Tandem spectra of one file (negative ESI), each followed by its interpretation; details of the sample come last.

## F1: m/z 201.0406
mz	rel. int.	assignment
111.0093	635	C5H3O3- (C3H6O3 lost)
129.0202	208	C5H5O4- (C3H4O2 lost)
135.0472	202
190.2093	188
198.8146	200
201.0400	999	C8H9O6- (precursor)
Assignment: Ion formula C8H9O6-; adduct and structure open. RT 3 s. Collision energy 30.
Possible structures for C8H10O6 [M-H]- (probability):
ethyl 5-(dioxiran-3-yl)-3,5-dioxopentanoate, CCOC(=O)CC(=O)CC(=O)C1OO1: 0.07
Ethyl aconitate, CCOC(=O)C=C(CC(=O)O)C(=O)O: 0.04
2,2-bis(methoxycarbonyl)cyclopropane-1-carboxylic acid, COC(=O)C1(C(=O)OC)CC1C(=O)O: 0.04
not listed: 0.85

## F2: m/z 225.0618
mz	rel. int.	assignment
88.0431	876
93.0342	915	C6H5O-
152.9670	876
179.0567	999	C6H11O6- (CH2O2 lost)
Assignment: Ion formula C7H13O8-; adduct and structure open. RT 3 s. Collision energy 30.

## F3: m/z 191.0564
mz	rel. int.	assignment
89.8653	129
101.0248	311	C4H5O3- (C3H6O3 lost)
129.0196	943	C5H5O4- (C2H6O2 lost)
129.0563	368	C6H9O3- (CH2O3 lost)
132.1498	123
147.0306	178	C5H7O5- (C2H4O lost)
173.0458	999	C7H9O5- (H2O lost)
191.0566	576	C7H11O6- (precursor)
Assignment: Ion formula C7H11O6-; adduct and structure open. RT 1 s. Collision energy 30.

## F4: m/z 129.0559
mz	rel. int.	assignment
57.0349	442	C3H5O- (C3H4O2 lost)
59.0140	841	C2H3O2- (C4H6O lost)
129.0566	999	C6H9O3- (precursor)
Assignment: Ion formula C6H9O3-; adduct and structure open. RT 2 s. Collision energy 30.

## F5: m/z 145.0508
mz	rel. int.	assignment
57.0349	494	C3H5O- (C3H4O3 lost)
90.8752	267
98.0407	270
127.0400	291	C6H7O3- (H2O lost)
145.0514	999	C6H9O4- (precursor)
Assignment: Ion formula C6H9O4-; adduct and structure open. RT 3 s. Collision energy 30.

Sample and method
Instrument: Thermo Orbitrap Exploris 120
Material: sterilized milk culture
Group: psychrophile
Method: negative ion mode
Strain: isolate B61
Treatment: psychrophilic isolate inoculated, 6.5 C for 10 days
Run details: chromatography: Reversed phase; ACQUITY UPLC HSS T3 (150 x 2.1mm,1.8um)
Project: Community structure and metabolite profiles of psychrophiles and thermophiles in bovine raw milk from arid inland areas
